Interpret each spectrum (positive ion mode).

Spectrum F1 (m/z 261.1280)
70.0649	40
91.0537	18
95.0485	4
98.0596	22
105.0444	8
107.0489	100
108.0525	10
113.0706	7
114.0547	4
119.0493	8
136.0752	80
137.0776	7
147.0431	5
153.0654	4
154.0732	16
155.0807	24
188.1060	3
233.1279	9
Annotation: Ion formula C14H17N2O3+; adduct and structure open. Class: Carboxylic acids and derivatives. May be an in-source fragment. tR 85 s.
Fragment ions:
  70.0649: C4H8N+
  91.0537: C7H7+
  95.0485: C6H7O+
  98.0596: C5H8NO+
  105.0444: C6H5N2+
  107.0489: C7H7O+
  113.0706: C5H9N2O+
  119.0493: C8H7O+
  136.0752: C8H10NO+
  147.0431: C9H7O2+
  153.0654: C7H9N2O2+
  154.0732: C7H10N2O2+•
  155.0807: C7H11N2O2+
  233.1279: C13H17N2O2+ (loss of CO)

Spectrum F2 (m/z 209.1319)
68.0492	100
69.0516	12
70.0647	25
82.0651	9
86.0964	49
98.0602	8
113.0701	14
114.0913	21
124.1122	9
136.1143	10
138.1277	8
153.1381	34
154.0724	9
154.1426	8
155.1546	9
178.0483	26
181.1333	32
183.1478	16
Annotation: Ion formula C11H17N2O2+; adduct and structure open. Class: Carboxylic acids and derivatives. tR 101 s.
Fragment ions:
  68.0492: C4H6N+
  70.0647: C4H8N+
  82.0651: C5H8N+
  86.0964: C5H12N+
  98.0602: C5H8NO+
  113.0701: C5H9N2O+ (loss of C6H8O)
  114.0913: C6H12NO+ (loss of C5H5NO)
  124.1122: C8H14N+ (loss of C3H3NO2)
  138.1277: C9H16N+ (loss of C2HNO2)
  153.1381: C9H17N2+ (loss of C2O2)
  181.1333: C10H17N2O+ (loss of CO)

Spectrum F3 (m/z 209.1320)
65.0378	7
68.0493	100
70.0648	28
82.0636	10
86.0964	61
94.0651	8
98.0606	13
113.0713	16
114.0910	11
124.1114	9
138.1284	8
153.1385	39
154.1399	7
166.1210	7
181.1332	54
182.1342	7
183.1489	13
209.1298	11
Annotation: Ion formula C11H17N2O2+; adduct and structure open. Class: Carboxylic acids and derivatives. tR 103 s.
Fragment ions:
  65.0378: C5H5+
  68.0493: C4H6N+
  70.0648: C4H8N+
  86.0964: C5H12N+
  94.0651: C6H8N+
  98.0606: C5H8NO+
  113.0713: C5H9N2O+ (loss of C6H8O)
  114.0910: C6H12NO+ (loss of C5H5NO)
  124.1114: C8H14N+ (loss of C3H3NO2)
  138.1284: C9H16N+ (loss of C2HNO2)
  153.1385: C9H17N2+ (loss of C2O2)
  181.1332: C10H17N2O+ (loss of CO)
  209.1298: C11H17N2O2+ precursor

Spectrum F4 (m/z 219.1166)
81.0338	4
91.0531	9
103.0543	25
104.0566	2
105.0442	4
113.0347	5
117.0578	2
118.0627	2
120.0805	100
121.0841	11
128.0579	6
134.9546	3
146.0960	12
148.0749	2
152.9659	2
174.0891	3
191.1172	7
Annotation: C12H15N2O2+; most likely C12H14N2O2 as [M+H]+. No structure assigned. Class: Carboxylic acids and derivatives. tR 113 s.
Possible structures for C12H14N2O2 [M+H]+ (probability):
  0.45 Cyclo(L-Phe-Ala), CC1NC(=O)C(Cc2ccccc2)NC1=O
  0.55 none of these
Fragment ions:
  91.0531: C7H7+
  103.0543: C8H7+
  113.0347: C4H5N2O2+
  120.0805: C8H10N+ (loss of C4H5NO2)
  146.0960: C10H12N+ (loss of C2H3NO2)
  191.1172: C11H15N2O+ (loss of CO)

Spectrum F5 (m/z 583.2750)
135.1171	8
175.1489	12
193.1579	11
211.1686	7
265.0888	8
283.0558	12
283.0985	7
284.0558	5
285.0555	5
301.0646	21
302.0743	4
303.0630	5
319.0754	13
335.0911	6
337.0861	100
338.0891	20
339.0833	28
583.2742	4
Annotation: Unassigned. tR 123 s.

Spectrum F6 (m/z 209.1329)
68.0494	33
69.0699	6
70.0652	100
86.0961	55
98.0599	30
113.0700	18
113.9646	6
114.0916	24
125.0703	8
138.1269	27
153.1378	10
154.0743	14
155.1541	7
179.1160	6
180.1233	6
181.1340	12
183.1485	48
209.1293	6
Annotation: Ion formula C11H17N2O2+; adduct and structure open. tR 160 s.
Fragment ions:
  68.0494: C4H6N+
  69.0699: C5H9+
  70.0652: C4H8N+
  86.0961: C5H12N+
  98.0599: C5H8NO+
  113.0700: C5H9N2O+ (loss of C6H8O)
  114.0916: C6H12NO+ (loss of C5H5NO)
  125.0703: C6H9N2O+ (loss of C5H8O)
  138.1269: C9H16N+ (loss of C2HNO2)
  153.1378: C9H17N2+ (loss of C2O2)
  154.0743: C7H10N2O2+•
  181.1340: C10H17N2O+ (loss of CO)
  209.1293: C11H17N2O2+ precursor

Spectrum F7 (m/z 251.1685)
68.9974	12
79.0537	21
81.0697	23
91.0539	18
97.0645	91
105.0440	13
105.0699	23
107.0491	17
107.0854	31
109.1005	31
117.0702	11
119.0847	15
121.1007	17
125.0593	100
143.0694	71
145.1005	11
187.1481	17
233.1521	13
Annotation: Ion formula C15H23O3+; adduct and structure open. tR 164 s.
Fragment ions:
  68.9974: C3HO2+
  79.0537: C6H7+
  81.0697: C6H9+
  91.0539: C7H7+
  97.0645: C6H9O+
  105.0699: C8H9+
  107.0491: C7H7O+
  107.0854: C8H11+
  109.1005: C8H13+
  117.0702: C9H9+
  119.0847: C9H11+
  121.1007: C9H13+
  125.0593: C7H9O2+
  143.0694: C7H11O3+
  145.1005: C11H13+
  187.1481: C14H19+ (loss of CH2O2 + H2O)
  233.1521: C15H21O2+ (loss of H2O)

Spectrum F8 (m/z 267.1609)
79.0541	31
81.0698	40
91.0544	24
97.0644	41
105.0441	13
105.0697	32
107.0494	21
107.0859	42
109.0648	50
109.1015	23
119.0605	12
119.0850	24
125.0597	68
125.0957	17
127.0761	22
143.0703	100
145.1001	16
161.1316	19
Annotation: Ion formula C15H23O4+; adduct and structure open. tR 170 s.
Fragment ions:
  79.0541: C6H7+
  81.0698: C6H9+
  91.0544: C7H7+
  97.0644: C6H9O+
  105.0697: C8H9+
  107.0494: C7H7O+
  107.0859: C8H11+
  109.0648: C7H9O+
  109.1015: C8H13+
  119.0850: C9H11+
  125.0597: C7H9O2+
  125.0957: C8H13O+
  127.0761: C7H11O2+
  143.0703: C7H11O3+
  145.1001: C11H13+
  161.1316: C12H17+

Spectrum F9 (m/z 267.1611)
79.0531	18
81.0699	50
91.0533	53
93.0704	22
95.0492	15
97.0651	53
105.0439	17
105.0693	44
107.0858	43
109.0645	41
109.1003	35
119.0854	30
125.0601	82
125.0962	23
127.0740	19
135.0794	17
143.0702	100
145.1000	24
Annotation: Ion formula C15H23O4+; adduct and structure open. tR 173 s.
Fragment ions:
  79.0531: C6H7+
  81.0699: C6H9+
  91.0533: C7H7+
  93.0704: C7H9+
  95.0492: C6H7O+
  97.0651: C6H9O+
  105.0693: C8H9+
  107.0858: C8H11+
  109.0645: C7H9O+
  109.1003: C8H13+
  119.0854: C9H11+
  125.0601: C7H9O2+
  125.0962: C8H13O+
  127.0740: C7H11O2+
  135.0794: C9H11O+
  143.0702: C7H11O3+
  145.1000: C11H13+

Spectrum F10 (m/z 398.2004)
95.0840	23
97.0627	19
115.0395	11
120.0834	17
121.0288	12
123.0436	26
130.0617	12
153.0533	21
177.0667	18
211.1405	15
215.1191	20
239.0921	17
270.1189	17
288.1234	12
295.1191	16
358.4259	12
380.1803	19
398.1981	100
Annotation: No annotation. tR 178 s.

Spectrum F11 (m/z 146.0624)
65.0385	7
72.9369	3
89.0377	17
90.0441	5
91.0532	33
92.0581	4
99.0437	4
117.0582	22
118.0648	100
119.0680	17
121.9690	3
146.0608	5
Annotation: Ion formula C9H8NO+; adduct and structure open. tR 182 s.
Fragment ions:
  65.0385: C5H5+ (loss of C4H3NO)
  89.0377: C7H5+ (loss of C2H3NO)
  91.0532: C7H7+ (loss of C2HNO)
  117.0582: C8H7N+•
  118.0648: C8H8N+ (loss of CO)
  146.0608: C9H8NO+ precursor

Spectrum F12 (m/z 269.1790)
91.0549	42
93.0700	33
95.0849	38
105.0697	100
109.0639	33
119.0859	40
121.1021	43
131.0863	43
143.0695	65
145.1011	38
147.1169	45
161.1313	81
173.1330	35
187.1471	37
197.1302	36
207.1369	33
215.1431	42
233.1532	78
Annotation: Ion formula C15H25O4+; adduct and structure open. tR 218 s.
Fragment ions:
  91.0549: C7H7+
  93.0700: C7H9+
  95.0849: C7H11+
  105.0697: C8H9+
  109.0639: C7H9O+
  119.0859: C9H11+
  131.0863: C10H11+
  143.0695: C7H11O3+
  145.1011: C11H13+
  147.1169: C11H15+
  161.1313: C12H17+
  173.1330: C13H17+ (loss of C2H8O4)
  187.1471: C14H19+ (loss of CH6O4)
  207.1369: C13H19O2+ (loss of C2H6O2)
  215.1431: C15H19O+ (loss of 3 H2O)
  233.1532: C15H21O2+ (loss of 2 H2O)

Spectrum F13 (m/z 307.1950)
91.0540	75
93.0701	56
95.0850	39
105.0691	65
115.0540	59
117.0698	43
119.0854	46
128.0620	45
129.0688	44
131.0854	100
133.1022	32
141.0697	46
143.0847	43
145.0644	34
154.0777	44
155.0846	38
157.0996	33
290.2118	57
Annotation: Formula only (level 4): C18H26O4, [M+H]+. tR 220 s.
Fragment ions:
  91.0540: C7H7+
  93.0701: C7H9+
  95.0850: C7H11+
  105.0691: C8H9+
  115.0540: C9H7+
  117.0698: C9H9+
  119.0854: C9H11+
  128.0620: C10H8+•
  129.0688: C10H9+
  131.0854: C10H11+
  141.0697: C11H9+
  143.0847: C11H11+
  145.0644: C10H9O+
  154.0777: C12H10+•
  155.0846: C12H11+

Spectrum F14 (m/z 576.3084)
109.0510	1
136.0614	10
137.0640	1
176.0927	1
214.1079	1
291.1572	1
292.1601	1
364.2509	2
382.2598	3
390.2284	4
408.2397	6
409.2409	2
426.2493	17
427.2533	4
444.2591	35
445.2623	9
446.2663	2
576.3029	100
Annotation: No confident match or formula. tR 233 s.

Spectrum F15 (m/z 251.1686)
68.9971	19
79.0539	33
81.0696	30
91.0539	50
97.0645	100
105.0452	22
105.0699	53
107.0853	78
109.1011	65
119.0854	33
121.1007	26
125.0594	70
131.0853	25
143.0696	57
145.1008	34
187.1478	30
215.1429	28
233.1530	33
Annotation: Ion formula C15H23O3+; adduct and structure open. tR 245 s.
Fragment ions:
  68.9971: C3HO2+
  79.0539: C6H7+
  81.0696: C6H9+
  91.0539: C7H7+
  97.0645: C6H9O+
  105.0699: C8H9+
  107.0853: C8H11+
  109.1011: C8H13+
  119.0854: C9H11+
  121.1007: C9H13+
  125.0594: C7H9O2+
  131.0853: C10H11+
  143.0696: C7H11O3+
  145.1008: C11H13+
  187.1478: C14H19+ (loss of CH2O2 + H2O)
  215.1429: C15H19O+ (loss of 2 H2O)
  233.1530: C15H21O2+ (loss of H2O)

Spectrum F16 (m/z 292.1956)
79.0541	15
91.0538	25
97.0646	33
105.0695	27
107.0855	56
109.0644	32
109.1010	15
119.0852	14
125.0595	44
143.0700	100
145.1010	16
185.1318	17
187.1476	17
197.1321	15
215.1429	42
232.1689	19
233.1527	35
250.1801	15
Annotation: Ion formula C17H26NO3+; adduct and structure open. tR 248 s.
Fragment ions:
  79.0541: C6H7+
  91.0538: C7H7+
  97.0646: C6H9O+
  105.0695: C8H9+
  107.0855: C8H11+
  109.0644: C7H9O+
  109.1010: C8H13+
  119.0852: C9H11+
  125.0595: C7H9O2+
  143.0700: C7H11O3+
  145.1010: C11H13+
  185.1318: C14H17+
  187.1476: C14H19+
  197.1321: C15H17+ (loss of C2H9NO3)
  215.1429: C15H19O+ (loss of C2H7NO2)
  232.1689: C15H22NO+ (loss of C2H4O2)
  233.1527: C15H21O2+ (loss of C2H5NO)
  250.1801: C15H24NO2+ (loss of C2H2O)

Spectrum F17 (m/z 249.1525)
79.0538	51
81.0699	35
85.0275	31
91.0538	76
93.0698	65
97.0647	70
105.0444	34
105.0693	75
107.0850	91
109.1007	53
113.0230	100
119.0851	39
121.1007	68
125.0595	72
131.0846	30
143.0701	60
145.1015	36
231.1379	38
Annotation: Ion formula C15H21O3+; adduct and structure open. tR 260 s.
Fragment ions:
  79.0538: C6H7+
  81.0699: C6H9+
  85.0275: C4H5O2+
  91.0538: C7H7+
  93.0698: C7H9+
  97.0647: C6H9O+
  105.0693: C8H9+
  107.0850: C8H11+
  109.1007: C8H13+
  113.0230: C5H5O3+
  119.0851: C9H11+
  121.1007: C9H13+
  125.0595: C7H9O2+
  131.0846: C10H11+
  143.0701: C7H11O3+
  145.1015: C11H13+
  231.1379: C15H19O2+ (loss of H2O)

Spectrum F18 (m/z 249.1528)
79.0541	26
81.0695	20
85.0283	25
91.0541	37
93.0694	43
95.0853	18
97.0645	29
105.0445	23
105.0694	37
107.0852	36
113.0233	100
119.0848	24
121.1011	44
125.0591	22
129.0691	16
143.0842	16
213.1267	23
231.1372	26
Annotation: Ion formula C15H21O3+; adduct and structure open. tR 263 s.
Fragment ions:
  79.0541: C6H7+
  81.0695: C6H9+
  85.0283: C4H5O2+
  91.0541: C7H7+
  93.0694: C7H9+
  95.0853: C7H11+
  97.0645: C6H9O+
  105.0694: C8H9+
  107.0852: C8H11+
  113.0233: C5H5O3+
  119.0848: C9H11+
  121.1011: C9H13+
  125.0591: C7H9O2+
  129.0691: C10H9+
  143.0842: C11H11+
  213.1267: C15H17O+ (loss of 2 H2O)
  231.1372: C15H19O2+ (loss of H2O)

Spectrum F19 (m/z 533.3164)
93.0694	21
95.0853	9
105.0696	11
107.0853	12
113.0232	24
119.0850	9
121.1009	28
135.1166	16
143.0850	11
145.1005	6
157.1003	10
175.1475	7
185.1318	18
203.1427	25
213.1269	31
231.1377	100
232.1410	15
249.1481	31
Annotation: Ion formula C30H45O8+; adduct and structure open. tR 264 s.
Fragment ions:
  93.0694: C7H9+
  95.0853: C7H11+
  105.0696: C8H9+
  107.0853: C8H11+
  113.0232: C5H5O3+
  119.0850: C9H11+
  121.1009: C9H13+
  135.1166: C10H15+
  143.0850: C11H11+
  145.1005: C11H13+
  157.1003: C12H13+
  175.1475: C13H19+
  185.1318: C14H17+
  203.1427: C14H19O+
  213.1269: C15H17O+
  231.1377: C15H19O2+
  249.1481: C15H21O3+

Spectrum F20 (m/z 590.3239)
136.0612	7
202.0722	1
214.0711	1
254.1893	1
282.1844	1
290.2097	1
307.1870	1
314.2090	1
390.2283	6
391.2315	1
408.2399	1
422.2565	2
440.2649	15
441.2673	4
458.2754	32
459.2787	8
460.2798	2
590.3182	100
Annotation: No confident match or formula. tR 269 s.

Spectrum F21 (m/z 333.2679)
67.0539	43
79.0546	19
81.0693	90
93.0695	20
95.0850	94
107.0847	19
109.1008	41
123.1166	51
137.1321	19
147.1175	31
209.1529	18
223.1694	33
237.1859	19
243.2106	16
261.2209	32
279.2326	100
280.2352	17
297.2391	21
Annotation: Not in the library, but it fragments like 13,14-dihydro Prostaglandin F1-alpha (CCCCCC(O)CCC1C(O)CC(O)C1CCCCCCC(=O)O) offset by -26.0157 = -C2H2. Formula C18H36O5, [M+H]+. Likely change: C2H2 fewer. The scaffold is a hypothesis. tR 281 s.
Fragment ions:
  67.0539: C5H7+
  79.0546: C6H7+
  81.0693: C6H9+
  93.0695: C7H9+
  95.0850: C7H11+
  107.0847: C8H11+
  109.1008: C8H13+
  123.1166: C9H15+
  137.1321: C10H17+
  147.1175: C11H15+
  243.2106: C18H27+ (loss of H10O5)
  261.2209: C18H29O+ (loss of H8O4)
  279.2326: C18H31O2+ (loss of 3 H2O)

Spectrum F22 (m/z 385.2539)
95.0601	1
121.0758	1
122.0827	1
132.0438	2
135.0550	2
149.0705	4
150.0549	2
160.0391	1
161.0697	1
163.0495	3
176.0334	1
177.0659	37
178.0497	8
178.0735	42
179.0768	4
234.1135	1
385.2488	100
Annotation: C23H33N2O3+; most likely C23H32N2O3 as [M+H]+. No structure assigned. Class: Isoindoles and derivatives. tR 290 s.
Possible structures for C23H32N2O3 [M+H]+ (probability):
  0.20 CC1CCC2C(C)(C)C(O)CCC2(C)C12Cc1c(O)cc3c(c1O2)CNC3=N
  0.18 CC1CCC2C(C)(C)C(O)CCC2(C)C12Cc1c(O)cc3c(c1O2)C(N)=NC3
  0.62 none of these
Fragment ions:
  132.0438: C8H6NO+
  135.0550: C7H7N2O+
  149.0705: C8H9N2O+
  150.0549: C8H8NO2+
  163.0495: C8H7N2O2+
  177.0659: C9H9N2O2+
  178.0497: C9H8NO3+
  178.0735: C9H10N2O2+•
  385.2488: C23H33N2O3+ precursor

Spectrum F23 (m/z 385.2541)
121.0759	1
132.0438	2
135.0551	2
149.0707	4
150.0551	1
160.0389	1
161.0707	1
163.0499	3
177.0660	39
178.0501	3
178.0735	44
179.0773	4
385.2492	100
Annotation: C23H33N2O3+; most likely C23H32N2O3 as [M+H]+. No structure assigned. Class: Isoindoles and derivatives. tR 293 s.
Possible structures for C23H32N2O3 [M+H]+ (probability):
  0.20 CC1CCC2C(C)(C)C(O)CCC2(C)C12Cc1c(O)cc3c(c1O2)CNC3=N
  0.18 CC1CCC2C(C)(C)C(O)CCC2(C)C12Cc1c(O)cc3c(c1O2)C(N)=NC3
  0.62 none of these
Fragment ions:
  135.0551: C7H7N2O+
  149.0707: C8H9N2O+
  163.0499: C8H7N2O2+
  177.0660: C9H9N2O2+
  178.0501: C9H8NO3+
  178.0735: C9H10N2O2+•
  385.2492: C23H33N2O3+ precursor

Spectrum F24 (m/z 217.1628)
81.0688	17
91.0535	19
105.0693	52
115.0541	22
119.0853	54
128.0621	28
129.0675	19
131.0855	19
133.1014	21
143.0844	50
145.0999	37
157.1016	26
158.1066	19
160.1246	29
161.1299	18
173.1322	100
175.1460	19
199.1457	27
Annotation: Ion formula C15H21O+; adduct and structure open. Class: Prenol lipids. tR 312 s.
Fragment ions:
  81.0688: C6H9+
  91.0535: C7H7+
  105.0693: C8H9+
  115.0541: C9H7+
  119.0853: C9H11+ (loss of C6H10O)
  128.0621: C10H8+•
  131.0855: C10H11+ (loss of C5H10O)
  133.1014: C10H13+ (loss of C5H8O)
  143.0844: C11H11+ (loss of C4H10O)
  145.0999: C11H13+ (loss of C4H8O)
  157.1016: C12H13+ (loss of C3H8O)
  160.1246: C12H16+•
  173.1322: C13H17+ (loss of C2H4O)

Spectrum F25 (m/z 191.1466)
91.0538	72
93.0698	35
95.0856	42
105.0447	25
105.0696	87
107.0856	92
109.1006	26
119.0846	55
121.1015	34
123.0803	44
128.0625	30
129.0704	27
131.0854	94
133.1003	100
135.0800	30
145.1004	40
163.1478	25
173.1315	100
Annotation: Ion formula C13H19O+; adduct and structure open. tR 315 s.
Fragment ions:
  91.0538: C7H7+
  93.0698: C7H9+ (loss of C6H10O)
  95.0856: C7H11+ (loss of C6H8O)
  105.0696: C8H9+ (loss of C5H10O)
  107.0856: C8H11+ (loss of C5H8O)
  109.1006: C8H13+ (loss of C5H6O)
  119.0846: C9H11+ (loss of C4H8O)
  121.1015: C9H13+ (loss of C4H6O)
  123.0803: C8H11O+ (loss of C5H8)
  129.0704: C10H9+ (loss of C3H10O)
  131.0854: C10H11+ (loss of C3H8O)
  133.1003: C10H13+ (loss of C3H6O)
  135.0800: C9H11O+ (loss of C4H8)
  145.1004: C11H13+ (loss of C2H6O)
  163.1478: C12H19+ (loss of CO)
  173.1315: C13H17+ (loss of H2O)

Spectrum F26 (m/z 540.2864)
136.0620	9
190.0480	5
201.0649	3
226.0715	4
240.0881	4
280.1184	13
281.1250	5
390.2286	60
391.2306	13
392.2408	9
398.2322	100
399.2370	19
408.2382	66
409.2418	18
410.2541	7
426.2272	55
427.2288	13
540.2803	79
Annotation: Unknown. tR 336 s.

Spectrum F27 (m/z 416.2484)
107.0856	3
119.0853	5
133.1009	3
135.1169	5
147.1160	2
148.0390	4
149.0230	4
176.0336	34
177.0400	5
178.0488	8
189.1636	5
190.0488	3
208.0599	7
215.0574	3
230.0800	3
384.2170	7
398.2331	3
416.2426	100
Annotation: C24H34NO5+; most likely C24H33NO5 as [M+H]+. No structure assigned. tR 338 s.
Possible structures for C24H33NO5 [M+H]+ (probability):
  0.13 COC1NC(=O)c2cc(O)c3c(c21)OC1(C3)C(C)CCC2C(C)(C)C(O)CCC21C (in silico)
  0.05 COC1NC(=O)c2cc(O)c3c(c21)OC12CCC(O)C(C)(C)C1CCC(C)C2(C)C3
  0.82 none of these
Fragment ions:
  107.0856: C8H11+
  119.0853: C9H11+
  133.1009: C10H13+
  135.1169: C10H15+
  147.1160: C11H15+
  148.0390: C8H6NO2+
  149.0230: C8H5O3+
  176.0336: C9H6NO3+
  178.0488: C9H8NO3+
  189.1636: C14H21+
  190.0488: C10H8NO3+
  208.0599: C10H10NO4+
  230.0800: C13H12NO3+
  384.2170: C23H30NO4+ (loss of CH4O)
  398.2331: C24H32NO4+ (loss of H2O)
  416.2426: C24H34NO5+ precursor

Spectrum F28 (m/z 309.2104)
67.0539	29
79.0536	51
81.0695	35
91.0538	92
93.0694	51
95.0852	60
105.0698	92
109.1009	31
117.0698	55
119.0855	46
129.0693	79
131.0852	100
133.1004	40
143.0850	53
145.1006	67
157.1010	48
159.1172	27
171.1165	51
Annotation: Ion formula probably C18H29O4+. tR 339 s.
Fragment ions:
  67.0539: C5H7+
  79.0536: C6H7+
  81.0695: C6H9+
  91.0538: C7H7+
  93.0694: C7H9+
  95.0852: C7H11+
  105.0698: C8H9+
  109.1009: C8H13+
  117.0698: C9H9+
  119.0855: C9H11+
  129.0693: C10H9+
  131.0852: C10H11+
  133.1004: C10H13+
  143.0850: C11H11+
  145.1006: C11H13+
  157.1010: C12H13+
  159.1172: C12H15+

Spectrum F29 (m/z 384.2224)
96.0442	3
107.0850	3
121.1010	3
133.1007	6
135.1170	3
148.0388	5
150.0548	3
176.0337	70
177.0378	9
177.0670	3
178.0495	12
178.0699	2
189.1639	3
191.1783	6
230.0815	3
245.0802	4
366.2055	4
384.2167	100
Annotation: C23H30NO4+; most likely C23H29NO4 as [M+H]+. No structure assigned. Class: Isoindoles and derivatives. tR 340 s.
Possible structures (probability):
  0.09 CC1CCC2C(C)(C)C(O)CCC2(C)C12Cc1c(O)cc3c(c1O2)C=NC3=O as [M+H]+ (in silico)
  0.07 Chartarlactam J, CC1CCC2C(C)(C)C(O)C(O)CC2(C)C12Cc1c(O)cc3c(c1O2)CN=C3O as [M+H-H2O]+
  0.84 none of these
Fragment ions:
  96.0442: C5H6NO+
  107.0850: C8H11+
  133.1007: C10H13+
  148.0388: C8H6NO2+
  150.0548: C8H8NO2+
  176.0337: C9H6NO3+
  178.0495: C9H8NO3+
  191.1783: C14H23+
  230.0815: C13H12NO3+
  245.0802: C14H13O4+
  366.2055: C23H28NO3+ (loss of H2O)
  384.2167: C23H30NO4+ precursor

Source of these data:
Sample origin: Stachybotrys
Mass spectrometer: Xevo G2 Q-Tof
Study design: Saprobic Stachybotrys fungi isolated from semi-arid regions of Brazil were cultured with different additives, likely to induce spirolactam/spirolactone metabolites. Each treatment has a matching blank (medium) sample.
Project: Stachybotrys at
